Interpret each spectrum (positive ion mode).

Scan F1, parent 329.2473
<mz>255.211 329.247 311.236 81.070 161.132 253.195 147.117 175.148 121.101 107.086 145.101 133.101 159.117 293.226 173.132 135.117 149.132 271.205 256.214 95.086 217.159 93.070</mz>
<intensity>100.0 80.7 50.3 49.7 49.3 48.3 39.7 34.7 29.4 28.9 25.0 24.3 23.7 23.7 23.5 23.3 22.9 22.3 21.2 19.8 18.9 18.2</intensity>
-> Ion formula C22H33O2+; adduct and structure open. Class: Steroids and steroid derivatives. It comes off at 232 s.
Assigned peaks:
- m/z 81.070 C6H9+
- m/z 93.070 C7H9+
- m/z 95.086 C7H11+
- m/z 107.086 C8H11+
- m/z 121.101 C9H13+
- m/z 133.101 C10H13+
- m/z 135.117 C10H15+
- m/z 145.101 C11H13+
- m/z 147.117 C11H15+
- m/z 149.132 C11H17+
- m/z 159.117 C12H15+
- m/z 161.132 C12H17+
- m/z 173.132 C13H17+
- m/z 175.148 C13H19+
- m/z 217.159 C15H21O+
- m/z 253.195 C19H25+ (C3H8O2 lost)
- m/z 255.211 C19H27+ (C3H6O2 lost)
- m/z 271.205 C19H27O+ (C3H6O lost)
- m/z 293.226 C22H29+ (2 H2O lost)
- m/z 311.236 C22H31O+ (H2O lost)
- m/z 329.247 precursor

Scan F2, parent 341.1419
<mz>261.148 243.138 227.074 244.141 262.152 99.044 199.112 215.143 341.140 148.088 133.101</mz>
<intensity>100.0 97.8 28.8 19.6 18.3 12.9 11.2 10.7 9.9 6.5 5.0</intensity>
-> Ion formula C17H25O5S+; adduct and structure open. Another ion of the same compound would help confirm this. It comes off at 229 s.
Assigned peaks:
- m/z 99.044 C5H7O2+
- m/z 133.101 C10H13+
- m/z 199.112 C14H15O+
- m/z 215.143 C15H19O+
- m/z 227.074 C11H15O3S+
- m/z 243.138 C16H19O2+ (CH6O3S lost)
- m/z 261.148 C16H21O3+ (CH4O2S lost)
- m/z 341.140 precursor

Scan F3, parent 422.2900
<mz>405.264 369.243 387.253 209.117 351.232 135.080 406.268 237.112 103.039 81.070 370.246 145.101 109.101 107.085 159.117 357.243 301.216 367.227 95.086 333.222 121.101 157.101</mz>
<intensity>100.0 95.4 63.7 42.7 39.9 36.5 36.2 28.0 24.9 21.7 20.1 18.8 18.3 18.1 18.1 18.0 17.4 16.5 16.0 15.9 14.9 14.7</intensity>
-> Likely formula C24H36O5 ([M+NH4]+, ion C24H40NO5+). Class: Steroids and steroid derivatives. It comes off at 232 s.
Assigned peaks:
- m/z 81.070 C6H9+
- m/z 95.086 C7H11+
- m/z 103.039 C4H7O3+
- m/z 107.085 C8H11+
- m/z 109.101 C8H13+
- m/z 121.101 C9H13+
- m/z 135.080 C9H11O+
- m/z 145.101 C11H13+
- m/z 157.101 C12H13+
- m/z 159.117 C12H15+
- m/z 209.117 C12H17O3+
- m/z 237.112 C13H17O4+
- m/z 301.216 C20H29O2+
- m/z 333.222 C24H29O+ (H11NO4 lost)
- m/z 351.232 C24H31O2+ (H9NO3 lost)
- m/z 357.243 C23H33O3+ (CH7NO2 lost)
- m/z 369.243 C24H33O3+ (2 H2O + NH3 lost)
- m/z 387.253 C24H35O4+ (H2O + NH3 lost)
- m/z 405.264 C24H37O5+ (NH3 lost)

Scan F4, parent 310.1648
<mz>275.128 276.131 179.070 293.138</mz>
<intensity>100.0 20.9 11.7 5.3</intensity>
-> Tentative composition C16H24NO5+. It comes off at 230 s.
Assigned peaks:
- m/z 179.070 C10H11O3+
- m/z 275.128 C16H19O4+ (H2O + NH3 lost)
- m/z 293.138 C16H21O5+ (NH3 lost)

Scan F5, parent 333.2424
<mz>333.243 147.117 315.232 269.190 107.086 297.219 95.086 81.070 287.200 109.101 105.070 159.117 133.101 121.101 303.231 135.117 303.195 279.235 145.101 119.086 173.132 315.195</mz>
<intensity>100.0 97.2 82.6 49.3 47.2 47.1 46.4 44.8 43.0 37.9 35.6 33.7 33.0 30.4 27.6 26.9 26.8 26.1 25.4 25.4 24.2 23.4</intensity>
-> Ion formula C21H33O3+; adduct and structure open. Class: Steroids and steroid derivatives. It comes off at 235 s.
Assigned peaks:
- m/z 81.070 C6H9+
- m/z 95.086 C7H11+
- m/z 105.070 C8H9+
- m/z 107.086 C8H11+
- m/z 109.101 C8H13+
- m/z 119.086 C9H11+
- m/z 121.101 C9H13+
- m/z 133.101 C10H13+
- m/z 135.117 C10H15+
- m/z 145.101 C11H13+
- m/z 147.117 C11H15+
- m/z 159.117 C12H15+
- m/z 173.132 C13H17+
- m/z 269.190 C19H25O+ (C2H8O2 lost)
- m/z 287.200 C19H27O2+ (C2H6O lost)
- m/z 303.195 C19H27O3+ (C2H6 lost)
- m/z 303.231 C20H31O2+ (CH2O lost)
- m/z 315.232 C21H31O2+ (H2O lost)
- m/z 333.243 precursor

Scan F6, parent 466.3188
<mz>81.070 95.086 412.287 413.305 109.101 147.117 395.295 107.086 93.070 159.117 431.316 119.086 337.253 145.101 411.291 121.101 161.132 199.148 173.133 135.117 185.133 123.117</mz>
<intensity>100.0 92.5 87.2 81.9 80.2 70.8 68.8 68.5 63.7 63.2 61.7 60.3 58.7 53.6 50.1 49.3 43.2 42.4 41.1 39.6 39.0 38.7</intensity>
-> Tentative: glycocholic acid (C26H43NO6, [M+H]+), CC(CCC(=O)NCC(=O)O)C1CCC2C3C(O)CC4CC(O)CCC4(C)C3CC(O)C12C, or a close isomer. Could also be glycohyocholic acid (CC(CCC(=O)NCC(=O)O)C1CCC2C3C(O)C(O)C4CC(O)CCC4(C)C3CCC12C). Class: Lipids and lipid-like molecules / Steroids and steroid derivatives. It comes off at 234 s.
Assigned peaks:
- m/z 81.070 C6H9+
- m/z 93.070 C7H9+
- m/z 95.086 C7H11+
- m/z 107.086 C8H11+
- m/z 109.101 C8H13+
- m/z 119.086 C9H11+
- m/z 121.101 C9H13+
- m/z 135.117 C10H15+
- m/z 145.101 C11H13+
- m/z 147.117 C11H15+
- m/z 159.117 C12H15+
- m/z 161.132 C12H17+
- m/z 173.133 C13H17+
- m/z 185.133 C14H17+
- m/z 199.148 C15H19+
- m/z 337.253 C24H33O+
- m/z 412.287 C26H38NO3+ (3 H2O lost)

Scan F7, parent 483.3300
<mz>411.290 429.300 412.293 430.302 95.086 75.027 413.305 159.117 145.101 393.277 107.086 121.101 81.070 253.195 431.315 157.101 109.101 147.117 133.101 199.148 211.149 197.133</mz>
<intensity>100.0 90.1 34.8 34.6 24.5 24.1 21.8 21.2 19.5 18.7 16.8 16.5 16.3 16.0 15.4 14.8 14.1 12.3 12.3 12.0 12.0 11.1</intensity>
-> Likely formula C27H46O7 ([M+H]+, ion C27H47O7+). Class: Steroids and steroid derivatives. It comes off at 233 s.
Assigned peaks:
- m/z 81.070 C6H9+
- m/z 95.086 C7H11+
- m/z 107.086 C8H11+
- m/z 109.101 C8H13+
- m/z 121.101 C9H13+
- m/z 133.101 C10H13+
- m/z 145.101 C11H13+
- m/z 147.117 C11H15+
- m/z 157.101 C12H13+
- m/z 159.117 C12H15+
- m/z 197.133 C15H17+
- m/z 199.148 C15H19+
- m/z 211.149 C16H19+
- m/z 253.195 C19H25+
- m/z 393.277 C27H37O2+ (H10O5 lost)
- m/z 411.290 C27H39O3+ (H8O4 lost)
- m/z 429.300 C27H41O4+ (3 H2O lost)

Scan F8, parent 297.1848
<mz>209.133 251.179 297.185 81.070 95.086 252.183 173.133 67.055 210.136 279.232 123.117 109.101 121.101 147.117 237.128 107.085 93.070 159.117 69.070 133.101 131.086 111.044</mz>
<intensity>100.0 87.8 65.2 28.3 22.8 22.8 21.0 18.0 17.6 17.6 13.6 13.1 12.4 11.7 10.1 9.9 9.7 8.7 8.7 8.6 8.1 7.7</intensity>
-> Ion formula C20H25O2+; adduct and structure open. It comes off at 234 s.
Assigned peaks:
- m/z 67.055 C5H7+
- m/z 69.070 C5H9+
- m/z 81.070 C6H9+
- m/z 93.070 C7H9+
- m/z 95.086 C7H11+
- m/z 107.085 C8H11+
- m/z 109.101 C8H13+
- m/z 111.044 C6H7O2+
- m/z 121.101 C9H13+
- m/z 123.117 C9H15+
- m/z 131.086 C10H11+
- m/z 133.101 C10H13+
- m/z 147.117 C11H15+
- m/z 159.117 C12H15+
- m/z 173.133 C13H17+
- m/z 209.133 C16H17+ (C4H8O2 lost)
- m/z 237.128 C17H17O+ (C3H8O lost)
- m/z 251.179 C19H23+ (CH2O2 lost)
- m/z 297.185 precursor

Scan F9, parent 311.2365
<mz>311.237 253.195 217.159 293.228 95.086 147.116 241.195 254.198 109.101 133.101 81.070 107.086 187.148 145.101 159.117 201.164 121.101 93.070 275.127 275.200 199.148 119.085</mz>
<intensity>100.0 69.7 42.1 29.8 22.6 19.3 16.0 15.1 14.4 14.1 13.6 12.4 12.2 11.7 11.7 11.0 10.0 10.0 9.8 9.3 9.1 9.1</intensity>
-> Ion formula C22H31O+; adduct and structure open. It comes off at 233 s.
Assigned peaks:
- m/z 81.070 C6H9+
- m/z 93.070 C7H9+
- m/z 95.086 C7H11+
- m/z 107.086 C8H11+
- m/z 109.101 C8H13+
- m/z 119.085 C9H11+
- m/z 121.101 C9H13+
- m/z 133.101 C10H13+
- m/z 145.101 C11H13+
- m/z 147.116 C11H15+
- m/z 159.117 C12H15+
- m/z 187.148 C14H19+
- m/z 199.148 C15H19+
- m/z 201.164 C15H21+
- m/z 217.159 C15H21O+ (C7H10 lost)
- m/z 241.195 C18H25+ (C4H6O lost)
- m/z 253.195 C19H25+ (C3H6O lost)
- m/z 293.228 C22H29+ (H2O lost)
- m/z 311.237 precursor

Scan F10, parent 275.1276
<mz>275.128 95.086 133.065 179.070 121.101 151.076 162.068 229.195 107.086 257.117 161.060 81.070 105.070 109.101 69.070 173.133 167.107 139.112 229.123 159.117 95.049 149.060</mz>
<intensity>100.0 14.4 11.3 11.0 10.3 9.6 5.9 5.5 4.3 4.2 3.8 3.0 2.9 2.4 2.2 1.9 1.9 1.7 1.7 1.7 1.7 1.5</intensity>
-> Ion formula C16H19O4+; adduct and structure open. It comes off at 230 s.
Assigned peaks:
- m/z 69.070 C5H9+
- m/z 81.070 C6H9+
- m/z 95.049 C6H7O+
- m/z 95.086 C7H11+
- m/z 105.070 C8H9+
- m/z 107.086 C8H11+
- m/z 109.101 C8H13+
- m/z 121.101 C9H13+
- m/z 133.065 C9H9O+
- m/z 139.112 C9H15O+
- m/z 149.060 C9H9O2+
- m/z 151.076 C9H11O2+
- m/z 159.117 C12H15+
- m/z 161.060 C10H9O2+
- m/z 162.068 C10H10O2+•
- m/z 167.107 C10H15O2+
- m/z 173.133 C13H17+
- m/z 179.070 C10H11O3+ (C6H8O lost)
- m/z 229.123 C15H17O2+ (CH2O2 lost)
- m/z 257.117 C16H17O3+ (H2O lost)
- m/z 275.128 precursor

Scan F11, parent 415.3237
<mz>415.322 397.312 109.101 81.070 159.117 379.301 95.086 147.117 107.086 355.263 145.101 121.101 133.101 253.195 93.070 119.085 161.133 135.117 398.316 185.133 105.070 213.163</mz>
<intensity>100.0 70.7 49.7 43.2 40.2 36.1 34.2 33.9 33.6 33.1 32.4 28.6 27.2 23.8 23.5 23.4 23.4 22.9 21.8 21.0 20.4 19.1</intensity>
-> Ion formula C27H43O3+; adduct and structure open. Class: Steroids and steroid derivatives. It comes off at 233 s.
Assigned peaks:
- m/z 81.070 C6H9+
- m/z 93.070 C7H9+
- m/z 95.086 C7H11+
- m/z 105.070 C8H9+
- m/z 107.086 C8H11+
- m/z 109.101 C8H13+
- m/z 119.085 C9H11+
- m/z 121.101 C9H13+
- m/z 133.101 C10H13+
- m/z 135.117 C10H15+
- m/z 145.101 C11H13+
- m/z 147.117 C11H15+
- m/z 159.117 C12H15+
- m/z 161.133 C12H17+
- m/z 185.133 C14H17+
- m/z 213.163 C16H21+
- m/z 253.195 C19H25+
- m/z 355.263 C24H35O2+ (C3H8O lost)
- m/z 379.301 C27H39O+ (2 H2O lost)
- m/z 397.312 C27H41O2+ (H2O lost)
- m/z 415.322 precursor

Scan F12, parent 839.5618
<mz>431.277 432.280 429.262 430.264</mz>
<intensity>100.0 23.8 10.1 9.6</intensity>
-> Ion formula C48H80NaO10+; adduct and structure open. Class: Steroids and steroid derivatives. It comes off at 234 s.

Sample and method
Sample origin: Rattus norvegicus
MS platform: Q Exactive
Preparation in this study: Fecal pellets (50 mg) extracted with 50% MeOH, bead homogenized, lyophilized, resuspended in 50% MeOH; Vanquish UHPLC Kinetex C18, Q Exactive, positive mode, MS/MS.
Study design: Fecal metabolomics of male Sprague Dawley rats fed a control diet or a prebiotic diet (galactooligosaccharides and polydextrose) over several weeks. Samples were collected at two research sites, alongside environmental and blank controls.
Sample metadata: material: feces
Study: ONR RatStudy
Keywords: Sleep Deprivation
